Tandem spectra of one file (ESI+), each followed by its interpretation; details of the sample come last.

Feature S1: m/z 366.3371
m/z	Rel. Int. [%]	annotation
88.112	100	C5H14N+
306.316	28	C21H40N+
331.298	3
348.327	3
366.337	56	precursor
Result: The ion is C23H44NO2+. tR 3.2 min.
Chance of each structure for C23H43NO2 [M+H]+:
  25% N-pentyl-11-[(2S,3R)-3-pentyloxiran-2-yl]undec-9-enamide, CCCCCNC(=O)CCCCCCCC=CCC1OC1CCCCC
  75% none of these

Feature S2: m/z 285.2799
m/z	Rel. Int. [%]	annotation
58.077	6
59.061	7
71.087	4
85.096	2
85.103	6
88.114	5
95.086	4
98.978	4
107.049	8
109.103	14
123.117	10	C9H15+
135.080	5
137.136	5
138.093	3
142.085	5
155.032	14
159.075	7
165.003	17
172.164	7
181.013	28
184.096	5
197.152	6
197.195	13
201.145	11
225.016	8
229.101	9
249.262	2
267.268	100	C18H35O+
Result: The ion is C18H37O2+. tR 2.3 min.
Chance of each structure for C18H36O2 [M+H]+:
  5% 3-hydroxyoctadecan-2-one, CCCCCCCCCCCCCCCC(O)C(C)=O
  4% 1-[(2S,5R)-5-heptyloxolan-2-yl]heptan-1-ol, CCCCCCCC1CCC(C(O)CCCCCC)O1
  4% 10-hydroxyoctadecan-9-one, CCCCCCCCC(=O)C(O)CCCCCCCC
  87% none of these

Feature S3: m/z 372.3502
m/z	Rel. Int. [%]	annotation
283.263	73	C18H35O2+
305.245	3
337.312	2
354.383	1
355.109	5
355.218	2
372.346	100	precursor
Result: The ion is C22H46NO3+. tR 1.9 min.
Chance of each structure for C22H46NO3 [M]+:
  30% 2-hexadecanoyloxyethyl-(2-hydroxyethyl)-dimethylazanium, CCCCCCCCCCCCCCCC(=O)OCC[N+](C)(C)CCO
  70% none of these

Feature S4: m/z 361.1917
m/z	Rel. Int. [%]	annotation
155.025	4
231.059	1
249.067	45	C13H14O3P+
305.130	36	C17H22O3P+
320.302	2
344.314	2
361.193	100	precursor
Result: Likely formula C21H29O3P ([M+H]+, ion C21H30O3P+). Likely class: Benzene and substituted derivatives. tR 4.6 min.

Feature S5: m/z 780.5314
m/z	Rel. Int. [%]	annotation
184.074	2
252.269	3
264.267	18	C18H34N+
282.279	2
300.325	6	C19H42NO+
481.435	2
502.496	10	C34H64NO+
520.510	25	C34H66NO2+
538.519	6	C34H68NO3+
682.563	100	C40H76NO7+
700.573	34	C40H78NO8+
762.509	3
780.533	58	precursor
Result: Likely formula C40H77NO11S ([M+H]+, ion C40H78NO11S+). Likely class: Sphingolipids. tR 5.0 min.

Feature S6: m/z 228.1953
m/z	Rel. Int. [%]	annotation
55.057	10
65.043	2
67.056	9
67.072	2
69.073	6
77.041	2
79.055	6	C6H7+
81.071	12
83.086	8	C6H11+
95.087	24	C7H11+
97.103	3
105.070	5	C8H9+
107.085	2	C8H11+
109.099	14
119.087	4
123.081	2	C8H11O+
123.117	4	C9H15+
133.103	5
135.120	4
141.092	2	C8H13O2+
147.117	5	C11H15+
149.132	4	C11H17+
151.147	4	C11H19+
175.147	36	C13H19+
193.158	31	C13H21O+
210.190	5
211.170	18	C13H23O2+
228.196	100	precursor
Result: The ion is C13H26NO2+. tR 3.3 min.

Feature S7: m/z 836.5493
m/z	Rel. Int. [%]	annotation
203.181	2
269.219	2
337.272	100	C21H37O3+
361.273	96	C23H37O3+
364.390	4
385.276	55
647.503	8
651.542	3
783.499	6	C46H72O8P+
801.510	22	C46H74O9P+
819.518	60	C46H76O10P+
836.548	87	precursor
Result: The ion is C46H79NO10P+. Likely class: Glycerophospholipids. tR 4.7 min.

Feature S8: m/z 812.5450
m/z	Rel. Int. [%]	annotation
312.365	3
339.292	3
340.294	4
341.293	2
623.503	25
625.523	8	C41H69O4+
626.527	15	C37H73NO4P+
627.528	72
754.559	1
795.483	2
795.527	3
812.539	100	precursor
Result: The ion is C44H79NO10P+. Likely class: Glycerophospholipids. tR 5.4 min.

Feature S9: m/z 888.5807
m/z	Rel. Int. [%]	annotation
385.275	68	C25H37O3+
387.269	2
387.299	3
389.307	100
611.500	4
699.527	6
835.561	2
853.538	19	C50H78O9P+
871.552	37	C50H80O10P+
888.572	56	precursor
Result: The ion is C50H83NO10P+. Likely class: Glycerophospholipids. tR 5.1 min.

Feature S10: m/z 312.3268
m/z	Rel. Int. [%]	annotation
57.073	1
67.057	1
71.049	1
71.085	1
81.071	1
85.100	1
91.055	1
109.099	1
149.024	1
228.232	2	C14H30NO+
242.245	1
242.277	1
256.266	1
267.267	31	C18H35O+
270.175	1
271.319	2
294.281	1
294.315	1
295.199	1
295.264	1
312.327	100	precursor
Result: The ion is C20H42NO+. tR 3.4 min.

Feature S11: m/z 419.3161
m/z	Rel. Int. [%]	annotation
57.073	5
71.087	12
85.102	9	C6H13+
127.147	13	C9H19+
149.022	60	C8H5O3+
167.029	2
275.165	20	C17H23O3+
293.176	8	C17H25O4+
401.364	2
419.315	100	precursor
Result: The ion is C26H43O4+. Likely class: Benzene and substituted derivatives. tR 4.8 min.

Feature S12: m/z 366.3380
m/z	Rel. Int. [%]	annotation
88.113	100	C5H14N+
110.060	4
279.094	3
296.333	2
348.326	16	C23H42NO+
366.337	48	precursor
Result: The ion is C23H44NO2+. tR 4.2 min.
Chance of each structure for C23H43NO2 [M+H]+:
  25% N-pentyl-11-[(2S,3R)-3-pentyloxiran-2-yl]undec-9-enamide, CCCCCNC(=O)CCCCCCCC=CCC1OC1CCCCC
  75% none of these

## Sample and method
Organism or sample type: Mus musculus
Study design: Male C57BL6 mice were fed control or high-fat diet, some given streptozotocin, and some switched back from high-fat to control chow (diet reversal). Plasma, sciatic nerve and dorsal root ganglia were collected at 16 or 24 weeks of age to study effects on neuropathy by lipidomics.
Strain: C57BL/6
Material: sciatic nerve
Time: 24 weeks of age
Treatment: high-fat diet, diet reversed to control
Data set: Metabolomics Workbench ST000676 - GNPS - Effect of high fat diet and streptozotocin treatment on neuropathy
